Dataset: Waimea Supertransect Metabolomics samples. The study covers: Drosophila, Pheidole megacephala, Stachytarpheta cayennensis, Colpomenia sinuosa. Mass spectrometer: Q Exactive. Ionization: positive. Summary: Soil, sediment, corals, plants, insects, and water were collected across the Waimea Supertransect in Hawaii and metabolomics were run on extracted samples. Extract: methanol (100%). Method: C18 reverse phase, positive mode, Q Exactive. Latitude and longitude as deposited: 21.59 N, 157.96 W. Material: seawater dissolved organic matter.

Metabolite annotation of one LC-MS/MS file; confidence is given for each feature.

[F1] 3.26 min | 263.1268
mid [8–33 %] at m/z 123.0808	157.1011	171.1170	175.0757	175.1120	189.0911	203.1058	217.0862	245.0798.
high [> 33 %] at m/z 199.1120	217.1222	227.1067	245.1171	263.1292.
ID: Composition C15H19O4+; not identified further. Likely class: Prenol lipids.
Assigned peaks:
- 123.0808 = C8H11O+
- 157.1011 = C12H13+
- 171.1170 = C13H15+ (C2H4O4 lost)
- 175.0757 = C11H11O2+ (C4H8O2 lost)
- 175.1120 = C12H15O+ (C3H4O3 lost)
- 189.0911 = C12H13O2+ (C3H6O2 lost)
- 199.1120 = C14H15O+ (CH2O2 + H2O lost)
- 217.0862 = C13H13O3+ (C2H6O lost)
- 217.1222 = C14H17O2+ (CH2O2 lost)
- 227.1067 = C15H15O2+ (2 H2O lost)
- 245.1171 = C15H17O3+ (H2O lost)
- 263.1292 = precursor

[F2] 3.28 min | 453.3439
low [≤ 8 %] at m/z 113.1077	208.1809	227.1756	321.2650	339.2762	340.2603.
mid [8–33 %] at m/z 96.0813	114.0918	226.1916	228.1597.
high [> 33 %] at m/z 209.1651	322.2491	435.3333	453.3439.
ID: Composition C24H45N4O4+; not identified further.
Assigned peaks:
- 96.0813 = C6H10N+
- 113.1077 = C6H13N2+
- 114.0918 = C6H12NO+
- 209.1651 = C12H21N2O+
- 226.1916 = C12H24N3O+
- 227.1756 = C12H23N2O2+
- 228.1597 = C12H22NO3+
- 322.2491 = C18H32N3O2+
- 339.2762 = C18H35N4O2+
- 340.2603 = C18H34N3O3+
- 435.3333 = C24H43N4O3+ (H2O lost)
- 453.3439 = precursor

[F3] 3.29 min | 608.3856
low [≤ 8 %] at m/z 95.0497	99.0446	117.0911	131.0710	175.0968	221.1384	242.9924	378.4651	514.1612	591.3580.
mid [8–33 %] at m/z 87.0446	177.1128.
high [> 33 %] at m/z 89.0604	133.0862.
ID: Level 3: C26H54O14 | [M+NH4]+ | HO-PEG13-OH or isomer | OCCOCCOCCOCCOCCOCCOCCOCCOCCOCCOCCOCCOCCO.
Assigned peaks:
- 87.0446 = C4H7O2+
- 89.0604 = C4H9O2+
- 117.0911 = C6H13O2+
- 133.0862 = C6H13O3+
- 177.1128 = C8H17O4+
- 221.1384 = C10H21O5+

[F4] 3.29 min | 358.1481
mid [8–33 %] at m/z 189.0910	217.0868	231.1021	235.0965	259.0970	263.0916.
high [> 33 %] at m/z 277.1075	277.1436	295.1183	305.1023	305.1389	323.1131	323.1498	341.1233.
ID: Ion C16H24NO8+, likely [M+NH4]+ of C16H20O8; structure open.
Assigned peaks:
- 189.0910 = C12H13O2+
- 217.0868 = C13H13O3+
- 231.1021 = C14H15O3+
- 235.0965 = C13H15O4+
- 259.0970 = C15H15O4+ (CH9NO4 lost)
- 263.0916 = C14H15O5+ (C2H9NO3 lost)
- 277.1075 = C15H17O5+ (CH7NO3 lost)
- 295.1183 = C15H19O6+ (CH5NO2 lost)
- 305.1023 = C16H17O6+ (2 H2O + NH3 lost)
- 323.1131 = C16H19O7+ (H2O + NH3 lost)
- 341.1233 = C16H21O8+ (NH3 lost)

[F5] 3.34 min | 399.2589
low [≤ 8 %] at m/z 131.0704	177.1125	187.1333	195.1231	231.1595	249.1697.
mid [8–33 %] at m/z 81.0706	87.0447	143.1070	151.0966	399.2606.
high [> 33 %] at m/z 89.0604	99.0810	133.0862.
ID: Composition C18H39O9+; not identified further.
Assigned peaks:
- 81.0706 = C6H9+
- 87.0447 = C4H7O2+
- 89.0604 = C4H9O2+
- 99.0810 = C6H11O+
- 133.0862 = C6H13O3+
- 143.1070 = C8H15O2+
- 151.0966 = C6H15O4+
- 177.1125 = C8H17O4+
- 187.1333 = C10H19O3+
- 249.1697 = C12H25O5+
- 399.2606 = precursor

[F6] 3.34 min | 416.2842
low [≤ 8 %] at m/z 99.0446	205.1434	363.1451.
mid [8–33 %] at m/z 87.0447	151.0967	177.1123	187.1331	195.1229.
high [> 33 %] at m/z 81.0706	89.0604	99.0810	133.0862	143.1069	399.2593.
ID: Ion C18H42NO9+, likely [M+NH4]+ of C18H38O9; structure open. Likely class: Organooxygen compounds.
Assigned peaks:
- 81.0706 = C6H9+
- 87.0447 = C4H7O2+
- 89.0604 = C4H9O2+
- 99.0446 = C5H7O2+
- 99.0810 = C6H11O+
- 133.0862 = C6H13O3+
- 143.1069 = C8H15O2+
- 151.0967 = C6H15O4+
- 177.1123 = C8H17O4+
- 187.1331 = C10H19O3+
- 195.1229 = C8H19O5+
- 205.1434 = C10H21O4+
- 399.2593 = C18H39O9+ (NH3 lost)

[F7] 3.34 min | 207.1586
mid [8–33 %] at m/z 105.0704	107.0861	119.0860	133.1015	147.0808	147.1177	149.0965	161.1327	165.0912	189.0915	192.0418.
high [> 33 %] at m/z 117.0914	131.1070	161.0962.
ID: Ion C10H23O4+, likely [M+H]+ of C10H22O4; structure open. Likely class: Organooxygen compounds.
Assigned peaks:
- 105.0704 = C8H9+
- 107.0861 = C8H11+
- 117.0914 = C6H13O2+ (C4H10O2 lost)
- 119.0860 = C9H11+ (CH12O4 lost)
- 131.1070 = C7H15O2+ (C3H8O2 lost)

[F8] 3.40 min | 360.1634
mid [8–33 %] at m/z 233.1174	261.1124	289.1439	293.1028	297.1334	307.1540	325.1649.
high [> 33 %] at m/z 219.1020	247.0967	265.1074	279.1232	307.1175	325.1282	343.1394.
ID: Ion C16H26NO8+, likely [M+NH4]+ of C16H22O8; structure open.
Assigned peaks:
- 219.1020 = C13H15O3+
- 233.1174 = C14H17O3+
- 247.0967 = C14H15O4+
- 261.1124 = C15H17O4+ (CH9NO4 lost)
- 265.1074 = C14H17O5+ (C2H9NO3 lost)
- 279.1232 = C15H19O5+ (CH7NO3 lost)
- 293.1028 = C15H17O6+ (CH9NO2 lost)
- 297.1334 = C15H21O6+ (CH5NO2 lost)
- 307.1175 = C16H19O6+ (2 H2O + NH3 lost)
- 325.1282 = C16H21O7+ (H2O + NH3 lost)
- 343.1394 = C16H23O8+ (NH3 lost)

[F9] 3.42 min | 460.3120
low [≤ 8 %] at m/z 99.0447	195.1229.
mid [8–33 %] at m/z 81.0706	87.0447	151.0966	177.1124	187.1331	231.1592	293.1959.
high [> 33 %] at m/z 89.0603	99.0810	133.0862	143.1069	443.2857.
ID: Ion C20H46NO10+, likely [M+NH4]+ of C20H42O10; structure open. Likely class: Organooxygen compounds.
Assigned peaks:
- 81.0706 = C6H9+
- 87.0447 = C4H7O2+
- 89.0603 = C4H9O2+
- 99.0447 = C5H7O2+
- 99.0810 = C6H11O+
- 133.0862 = C6H13O3+
- 143.1069 = C8H15O2+
- 151.0966 = C6H15O4+
- 177.1124 = C8H17O4+
- 187.1331 = C10H19O3+
- 195.1229 = C8H19O5+
- 231.1592 = C12H23O4+
- 443.2857 = C20H43O10+ (NH3 lost)

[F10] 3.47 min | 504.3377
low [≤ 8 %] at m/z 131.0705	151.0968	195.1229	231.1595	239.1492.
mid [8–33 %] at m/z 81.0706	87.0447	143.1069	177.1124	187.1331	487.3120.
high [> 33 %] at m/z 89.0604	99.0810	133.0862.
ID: Ion C22H50NO11+, likely [M+NH4]+ of C22H46O11; structure open. Likely class: Organooxygen compounds.
Assigned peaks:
- 81.0706 = C6H9+
- 87.0447 = C4H7O2+
- 89.0604 = C4H9O2+
- 99.0810 = C6H11O+
- 133.0862 = C6H13O3+
- 143.1069 = C8H15O2+
- 151.0968 = C6H15O4+
- 177.1124 = C8H17O4+
- 187.1331 = C10H19O3+
- 195.1229 = C8H19O5+
- 231.1595 = C12H23O4+
- 239.1492 = C10H23O6+
- 487.3120 = C22H47O11+ (NH3 lost)

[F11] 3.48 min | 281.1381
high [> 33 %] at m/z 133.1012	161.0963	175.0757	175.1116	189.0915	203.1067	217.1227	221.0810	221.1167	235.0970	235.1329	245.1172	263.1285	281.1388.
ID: Composition C15H21O5+; not identified further.
Assigned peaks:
- 133.1012 = C10H13+
- 161.0963 = C11H13O+
- 175.0757 = C11H11O2+
- 175.1116 = C12H15O+
- 189.0915 = C12H13O2+ (C3H8O3 lost)
- 203.1067 = C13H15O2+ (C2H6O3 lost)
- 217.1227 = C14H17O2+ (CH2O2 + H2O lost)
- 221.0810 = C12H13O4+ (C3H8O lost)
- 235.0970 = C13H15O4+ (C2H6O lost)
- 235.1329 = C14H19O3+ (CH2O2 lost)
- 245.1172 = C15H17O3+ (2 H2O lost)
- 263.1285 = C15H19O4+ (H2O lost)
- 281.1388 = precursor

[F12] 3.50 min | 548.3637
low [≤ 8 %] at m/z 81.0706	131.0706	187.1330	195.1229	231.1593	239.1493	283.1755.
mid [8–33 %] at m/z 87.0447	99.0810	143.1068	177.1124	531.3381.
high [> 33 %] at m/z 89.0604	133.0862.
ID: Ion C24H54NO12+, likely [M+NH4]+ of C24H50O12; structure open. Likely class: Organooxygen compounds.
Assigned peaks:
- 81.0706 = C6H9+
- 87.0447 = C4H7O2+
- 89.0604 = C4H9O2+
- 99.0810 = C6H11O+
- 131.0706 = C6H11O3+
- 133.0862 = C6H13O3+
- 143.1068 = C8H15O2+
- 177.1124 = C8H17O4+
- 195.1229 = C8H19O5+
- 239.1493 = C10H23O6+
- 531.3381 = C24H51O12+ (NH3 lost)

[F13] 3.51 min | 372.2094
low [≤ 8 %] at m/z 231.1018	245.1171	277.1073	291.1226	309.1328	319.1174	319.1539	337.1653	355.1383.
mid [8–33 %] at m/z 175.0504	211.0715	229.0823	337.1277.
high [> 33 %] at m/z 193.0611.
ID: Unknown.

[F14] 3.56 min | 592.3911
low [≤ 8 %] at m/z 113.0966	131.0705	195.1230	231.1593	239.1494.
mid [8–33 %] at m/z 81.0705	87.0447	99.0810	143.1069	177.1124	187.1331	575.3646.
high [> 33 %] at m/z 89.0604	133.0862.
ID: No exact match. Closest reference: dodecaethylene glycol, OCCOCCOCCOCCOCCOCCOCCOCCOCCOCCOCCOCCO ([M+NH4]+ 564.3590), shifted by +28.0313 (+C2H4). Likely C26H54O13, observed as [M+NH4]+. The formula is firmer than the structure.
Assigned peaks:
- 87.0447 = C4H7O2+
- 89.0604 = C4H9O2+
- 131.0705 = C6H11O3+
- 133.0862 = C6H13O3+
- 177.1124 = C8H17O4+
- 575.3646 = C26H55O13+ (NH3 lost)

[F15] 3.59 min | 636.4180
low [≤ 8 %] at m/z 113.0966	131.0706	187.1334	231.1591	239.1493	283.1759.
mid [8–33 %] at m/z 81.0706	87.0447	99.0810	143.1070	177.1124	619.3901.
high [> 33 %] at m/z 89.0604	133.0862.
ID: Ion C28H62NO14+, likely [M+NH4]+ of C28H58O14; structure open.
Assigned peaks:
- 81.0706 = C6H9+
- 87.0447 = C4H7O2+
- 89.0604 = C4H9O2+
- 99.0810 = C6H11O+
- 131.0706 = C6H11O3+
- 133.0862 = C6H13O3+
- 143.1070 = C8H15O2+
- 177.1124 = C8H17O4+
- 187.1334 = C10H19O3+
- 239.1493 = C10H23O6+
- 619.3901 = C28H59O14+ (NH3 lost)

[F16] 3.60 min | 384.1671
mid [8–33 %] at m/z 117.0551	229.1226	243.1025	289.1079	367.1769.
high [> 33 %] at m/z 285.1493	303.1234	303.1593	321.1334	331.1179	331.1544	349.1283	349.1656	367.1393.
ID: Ion C18H26NO8+, likely [M+NH4]+ of C18H22O8; structure open.
Assigned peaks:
- 117.0551 = C5H9O3+
- 229.1226 = C15H17O2+
- 243.1025 = C15H15O3+
- 289.1079 = C16H17O5+ (C2H9NO3 lost)
- 303.1234 = C17H19O5+ (CH7NO3 lost)
- 321.1334 = C17H21O6+ (CH5NO2 lost)
- 331.1179 = C18H19O6+ (2 H2O + NH3 lost)
- 349.1283 = C18H21O7+ (H2O + NH3 lost)
- 367.1393 = C18H23O8+ (NH3 lost)

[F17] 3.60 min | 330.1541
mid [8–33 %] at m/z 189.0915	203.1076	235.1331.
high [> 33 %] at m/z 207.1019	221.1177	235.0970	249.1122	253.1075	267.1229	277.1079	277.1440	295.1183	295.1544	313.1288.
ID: Ion C15H24NO7+, likely [M+NH4]+ of C15H20O7; structure open.
Assigned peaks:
- 189.0915 = C12H13O2+
- 203.1076 = C13H15O2+
- 207.1019 = C12H15O3+
- 221.1177 = C13H17O3+
- 235.0970 = C13H15O4+ (C2H9NO3 lost)
- 235.1331 = C14H19O3+ (CH5NO4 lost)
- 249.1122 = C14H17O4+ (CH7NO3 lost)
- 253.1075 = C13H17O5+ (C2H7NO2 lost)
- 267.1229 = C14H19O5+ (CH5NO2 lost)
- 277.1079 = C15H17O5+ (2 H2O + NH3 lost)
- 295.1183 = C15H19O6+ (H2O + NH3 lost)
- 313.1288 = C15H21O7+ (NH3 lost)

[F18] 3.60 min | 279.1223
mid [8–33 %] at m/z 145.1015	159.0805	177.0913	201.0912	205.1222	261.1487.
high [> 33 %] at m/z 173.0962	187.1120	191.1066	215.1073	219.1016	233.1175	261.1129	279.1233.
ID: Composition C15H19O5+; not identified further.
Assigned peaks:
- 145.1015 = C11H13+
- 159.0805 = C11H11O+
- 173.0962 = C12H13O+
- 177.0913 = C11H13O2+
- 187.1120 = C13H15O+ (C2H4O4 lost)
- 191.1066 = C12H15O2+ (C3H4O3 lost)
- 201.0912 = C13H13O2+ (C2H6O3 lost)
- 205.1222 = C13H17O2+ (C2H2O3 lost)
- 215.1073 = C14H15O2+ (CH2O2 + H2O lost)
- 219.1016 = C13H15O3+ (C2H4O2 lost)
- 233.1175 = C14H17O3+ (CH2O2 lost)
- 261.1129 = C15H17O4+ (H2O lost)
- 279.1233 = precursor

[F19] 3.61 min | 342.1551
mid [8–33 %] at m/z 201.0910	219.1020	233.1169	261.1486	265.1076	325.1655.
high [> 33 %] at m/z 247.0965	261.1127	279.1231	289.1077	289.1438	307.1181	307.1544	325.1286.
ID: Ion C16H24NO7+, likely [M+NH4]+ of C16H20O7; structure open.
Assigned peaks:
- 201.0910 = C13H13O2+
- 219.1020 = C13H15O3+
- 247.0965 = C14H15O4+ (C2H9NO3 lost)
- 261.1127 = C15H17O4+ (CH7NO3 lost)
- 265.1076 = C14H17O5+ (C2H7NO2 lost)
- 279.1231 = C15H19O5+ (CH5NO2 lost)
- 289.1077 = C16H17O5+ (2 H2O + NH3 lost)
- 307.1181 = C16H19O6+ (H2O + NH3 lost)
- 325.1286 = C16H21O7+ (NH3 lost)

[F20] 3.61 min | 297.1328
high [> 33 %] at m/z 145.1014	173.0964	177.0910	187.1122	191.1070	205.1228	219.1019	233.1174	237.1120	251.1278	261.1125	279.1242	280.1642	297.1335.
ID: Composition C15H21O6+; not identified further.
Assigned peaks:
- 145.1014 = C11H13+
- 173.0964 = C12H13O+
- 177.0910 = C11H13O2+
- 187.1122 = C13H15O+
- 191.1070 = C12H15O2+
- 205.1228 = C13H17O2+ (C2H4O4 lost)
- 219.1019 = C13H15O3+ (C2H6O3 lost)
- 233.1174 = C14H17O3+ (CH2O2 + H2O lost)
- 237.1120 = C13H17O4+ (C2H4O2 lost)
- 251.1278 = C14H19O4+ (CH2O2 lost)
- 261.1125 = C15H17O4+ (2 H2O lost)
- 279.1242 = C15H19O5+ (H2O lost)
- 297.1335 = precursor

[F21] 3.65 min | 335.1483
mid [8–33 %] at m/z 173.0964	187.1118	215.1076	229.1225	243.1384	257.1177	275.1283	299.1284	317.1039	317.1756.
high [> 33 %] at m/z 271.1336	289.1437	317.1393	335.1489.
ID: Composition C18H23O6+; not identified further.
Assigned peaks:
- 173.0964 = C12H13O+
- 187.1118 = C13H15O+
- 215.1076 = C14H15O2+
- 229.1225 = C15H17O2+
- 243.1384 = C16H19O2+ (C2H4O4 lost)
- 257.1177 = C16H17O3+ (C2H6O3 lost)
- 271.1336 = C17H19O3+ (CH2O2 + H2O lost)
- 275.1283 = C16H19O4+ (C2H4O2 lost)
- 289.1437 = C17H21O4+ (CH2O2 lost)
- 299.1284 = C18H19O4+ (2 H2O lost)
- 317.1393 = C18H21O5+ (H2O lost)
- 335.1489 = precursor

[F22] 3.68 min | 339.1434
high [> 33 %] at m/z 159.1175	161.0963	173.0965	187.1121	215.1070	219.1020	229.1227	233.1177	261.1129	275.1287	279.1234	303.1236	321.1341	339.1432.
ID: No annotation.

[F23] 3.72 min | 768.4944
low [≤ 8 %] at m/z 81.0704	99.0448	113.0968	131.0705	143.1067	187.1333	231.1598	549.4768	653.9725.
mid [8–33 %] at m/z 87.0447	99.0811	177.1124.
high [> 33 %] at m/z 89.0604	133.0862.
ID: Ion C34H74NO17+, likely [M+NH4]+ of C34H70O17; structure open. Likely class: Organooxygen compounds.
Ranked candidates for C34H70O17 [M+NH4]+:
- CCC(CO)(COCCOCCOCCOCCOCCOCCOCCO)COCCOCCOCCOCCOCCOCCOCCO (in silico) (0.07)
- CCC(COCCOCCOCCOCCO)(COCCOCCOCCOCCOCCO)COCCOCCOCCOCCOCCO (in silico) (0.04)
- something else (0.89)
Assigned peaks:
- 81.0704 = C6H9+
- 87.0447 = C4H7O2+
- 89.0604 = C4H9O2+
- 99.0811 = C6H11O+
- 131.0705 = C6H11O3+
- 133.0862 = C6H13O3+
- 143.1067 = C8H15O2+
- 177.1124 = C8H17O4+

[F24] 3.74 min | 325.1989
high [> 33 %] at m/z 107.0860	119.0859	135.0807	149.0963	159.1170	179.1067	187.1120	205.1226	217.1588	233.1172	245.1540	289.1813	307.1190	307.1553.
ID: Composition C18H29O5+; not identified further.
Assigned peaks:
- 107.0860 = C8H11+
- 119.0859 = C9H11+
- 135.0807 = C9H11O+
- 149.0963 = C10H13O+
- 159.1170 = C12H15+
- 179.1067 = C11H15O2+
- 205.1226 = C13H17O2+
- 217.1588 = C15H21O+
- 245.1540 = C16H21O2+ (C2H8O3 lost)
- 289.1813 = C18H25O3+ (2 H2O lost)

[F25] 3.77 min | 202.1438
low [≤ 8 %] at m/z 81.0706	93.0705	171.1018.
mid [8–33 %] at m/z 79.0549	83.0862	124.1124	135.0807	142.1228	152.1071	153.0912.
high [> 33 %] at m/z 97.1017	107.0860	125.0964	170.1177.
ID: Ion C10H20NO3+, likely [M+H]+ of C10H19NO3; structure open. Likely class: Fatty Acyls.
Ranked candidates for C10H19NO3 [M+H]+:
- methyl 9-amino-9-oxononanoate, COC(=O)CCCCCCCC(N)=O (0.42)
- 10-amino-10-oxodecanoic acid, NC(=O)CCCCCCCCC(=O)O (0.03)
- 8-amino-3,6-dimethyl-8-oxooctanoic acid, CC(CCC(C)CC(=O)O)CC(N)=O (0.03)
- something else (0.52)
Assigned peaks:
- 79.0549 = C6H7+
- 83.0862 = C6H11+
- 93.0705 = C7H9+
- 97.1017 = C7H13+
- 107.0860 = C8H11+ (C2H9NO3 lost)
- 124.1124 = C8H14N+ (C2H6O3 lost)
- 125.0964 = C8H13O+ (C2H7NO2 lost)
- 135.0807 = C9H11O+ (CH9NO2 lost)
- 142.1228 = C8H16NO+ (C2H4O2 lost)
- 152.1071 = C9H14NO+ (CH6O2 lost)
- 153.0912 = C9H13O2+ (CH7NO lost)
- 170.1177 = C9H16NO2+ (CH4O lost)

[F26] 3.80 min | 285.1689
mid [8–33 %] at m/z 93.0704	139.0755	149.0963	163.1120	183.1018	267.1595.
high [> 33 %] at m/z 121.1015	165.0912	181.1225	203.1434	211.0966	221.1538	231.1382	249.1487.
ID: Ion C15H25O5+, likely [M+H]+ of C15H24O5; structure open.
Assigned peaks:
- 93.0704 = C7H9+
- 121.1015 = C9H13+
- 139.0755 = C8H11O2+
- 149.0963 = C10H13O+
- 163.1120 = C11H15O+
- 165.0912 = C10H13O2+
- 181.1225 = C11H17O2+
- 183.1018 = C10H15O3+
- 203.1434 = C14H19O+ (CH6O4 lost)
- 211.0966 = C11H15O4+ (C4H10O lost)
- 221.1538 = C14H21O2+ (CH2O2 + H2O lost)
- 231.1382 = C15H19O2+ (3 H2O lost)
- 249.1487 = C15H21O3+ (2 H2O lost)
- 267.1595 = C15H23O4+ (H2O lost)

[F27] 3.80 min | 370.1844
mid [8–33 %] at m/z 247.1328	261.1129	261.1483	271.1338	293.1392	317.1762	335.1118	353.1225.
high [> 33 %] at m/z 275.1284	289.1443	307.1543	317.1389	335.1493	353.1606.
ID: Ion C18H28NO7+, likely [M+NH4]+ of C18H24O7; structure open.
Assigned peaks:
- 247.1328 = C15H19O3+
- 261.1129 = C15H17O4+
- 261.1483 = C16H21O3+
- 271.1338 = C17H19O3+ (CH9NO4 lost)
- 275.1284 = C16H19O4+ (C2H9NO3 lost)
- 289.1443 = C17H21O4+ (CH7NO3 lost)
- 293.1392 = C16H21O5+ (C2H7NO2 lost)
- 307.1543 = C17H23O5+ (CH5NO2 lost)
- 317.1389 = C18H21O5+ (2 H2O + NH3 lost)
- 335.1493 = C18H23O6+ (H2O + NH3 lost)
- 353.1606 = C18H25O7+ (NH3 lost)

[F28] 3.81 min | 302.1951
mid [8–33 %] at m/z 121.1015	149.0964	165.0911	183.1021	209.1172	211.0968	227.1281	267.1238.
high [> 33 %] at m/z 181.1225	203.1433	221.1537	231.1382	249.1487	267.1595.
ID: Ion C15H28NO5+, likely [M+NH4]+ of C15H24O5; structure open.
Assigned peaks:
- 121.1015 = C9H13+
- 149.0964 = C10H13O+
- 165.0911 = C10H13O2+
- 181.1225 = C11H17O2+
- 183.1021 = C10H15O3+
- 203.1433 = C14H19O+ (CH9NO4 lost)
- 209.1172 = C12H17O3+ (C3H11NO2 lost)
- 221.1537 = C14H21O2+ (CH7NO3 lost)
- 227.1281 = C12H19O4+ (C3H9NO lost)
- 231.1382 = C15H19O2+ (H9NO3 lost)
- 249.1487 = C15H21O3+ (2 H2O + NH3 lost)
- 267.1595 = C15H23O4+ (H2O + NH3 lost)

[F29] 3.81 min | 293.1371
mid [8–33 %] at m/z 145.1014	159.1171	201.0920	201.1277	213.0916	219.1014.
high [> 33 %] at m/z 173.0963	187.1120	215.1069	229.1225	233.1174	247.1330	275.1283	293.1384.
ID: Composition C16H21O5+; not identified further. May be an in-source fragment of F27.
Assigned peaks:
- 145.1014 = C11H13+
- 159.1171 = C12H15+
- 173.0963 = C12H13O+
- 187.1120 = C13H15O+
- 201.0920 = C13H13O2+ (C3H8O3 lost)
- 201.1277 = C14H17O+ (C2H4O4 lost)
- 213.0916 = C14H13O2+ (C2H8O3 lost)
- 215.1069 = C14H15O2+ (C2H6O3 lost)
- 219.1014 = C13H15O3+ (C3H6O2 lost)
- 229.1225 = C15H17O2+ (CH2O2 + H2O lost)
- 233.1174 = C14H17O3+ (C2H4O2 lost)
- 247.1330 = C15H19O3+ (CH2O2 lost)
- 275.1283 = C16H19O4+ (H2O lost)
- 293.1384 = precursor

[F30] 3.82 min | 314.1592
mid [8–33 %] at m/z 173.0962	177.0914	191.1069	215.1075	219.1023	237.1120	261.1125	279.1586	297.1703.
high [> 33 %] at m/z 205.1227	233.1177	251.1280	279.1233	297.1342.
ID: Ion C15H24NO6+, likely [M+NH4]+ of C15H20O6; structure open.
Assigned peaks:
- 173.0962 = C12H13O+
- 177.0914 = C11H13O2+
- 191.1069 = C12H15O2+
- 205.1227 = C13H17O2+
- 215.1075 = C14H15O2+ (CH9NO4 lost)
- 219.1023 = C13H15O3+ (C2H9NO3 lost)
- 233.1177 = C14H17O3+ (CH7NO3 lost)
- 237.1120 = C13H17O4+ (C2H7NO2 lost)
- 251.1280 = C14H19O4+ (CH5NO2 lost)
- 261.1125 = C15H17O4+ (2 H2O + NH3 lost)
- 279.1233 = C15H19O5+ (H2O + NH3 lost)
- 297.1342 = C15H21O6+ (NH3 lost)

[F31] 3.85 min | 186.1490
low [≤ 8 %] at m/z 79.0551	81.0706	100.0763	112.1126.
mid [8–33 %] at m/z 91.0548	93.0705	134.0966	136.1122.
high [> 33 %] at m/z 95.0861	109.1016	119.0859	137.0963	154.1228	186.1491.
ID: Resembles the [M+H]+ spectrum of gabapentin (NCC1(CC(=O)O)CCCCC1, m/z 172.1332); the precursor differs by +CH2. Likely C10H19NO2, observed as [M+H]+. The scaffold is a hypothesis.
Assigned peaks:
- 79.0551 = C6H7+
- 81.0706 = C6H9+
- 91.0548 = C7H7+ (C3H13NO2 lost)
- 93.0705 = C7H9+ (C3H11NO2 lost)
- 95.0861 = C7H11+ (C3H9NO2 lost)
- 109.1016 = C8H13+ (C2H7NO2 lost)
- 112.1126 = C7H14N+ (C3H6O2 lost)
- 119.0859 = C9H11+ (CH9NO2 lost)
- 136.1122 = C9H14N+ (CH6O2 lost)
- 137.0963 = C9H13O+ (CH7NO lost)
- 154.1228 = C9H16NO+ (CH4O lost)
- 186.1491 = precursor

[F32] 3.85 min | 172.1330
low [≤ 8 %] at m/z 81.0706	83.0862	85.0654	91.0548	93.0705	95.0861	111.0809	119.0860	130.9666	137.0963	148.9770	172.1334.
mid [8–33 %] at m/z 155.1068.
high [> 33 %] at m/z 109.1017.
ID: Ion C9H18NO2+, likely [M+NH4]+ of C9H14O2; structure open.
Assigned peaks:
- 81.0706 = C6H9+ (C3H9NO2 lost)
- 83.0862 = C6H11+ (C3H7NO2 lost)
- 91.0548 = C7H7+ (C2H11NO2 lost)
- 95.0861 = C7H11+ (C2H7NO2 lost)
- 109.1017 = C8H13+ (CH5NO2 lost)
- 111.0809 = C7H11O+ (C2H7NO lost)
- 119.0860 = C9H11+ (2 H2O + NH3 lost)
- 137.0963 = C9H13O+ (H2O + NH3 lost)
- 155.1068 = C9H15O2+ (NH3 lost)
- 172.1334 = precursor

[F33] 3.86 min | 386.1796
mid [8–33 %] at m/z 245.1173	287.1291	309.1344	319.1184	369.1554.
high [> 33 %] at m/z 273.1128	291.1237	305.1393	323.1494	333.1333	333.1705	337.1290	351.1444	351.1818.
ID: Ion C18H28NO8+, likely [M+NH4]+ of C18H24O8; structure open.
Assigned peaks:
- 245.1173 = C15H17O3+
- 273.1128 = C16H17O4+
- 287.1291 = C17H19O4+ (CH9NO4 lost)
- 291.1237 = C16H19O5+ (C2H9NO3 lost)
- 305.1393 = C17H21O5+ (CH7NO3 lost)
- 309.1344 = C16H21O6+ (C2H7NO2 lost)
- 319.1184 = C17H19O6+ (CH9NO2 lost)
- 323.1494 = C17H23O6+ (CH5NO2 lost)
- 333.1333 = C18H21O6+ (2 H2O + NH3 lost)
- 337.1290 = C17H21O7+ (CH7NO lost)
- 351.1444 = C18H23O7+ (H2O + NH3 lost)
- 369.1554 = C18H25O8+ (NH3 lost)
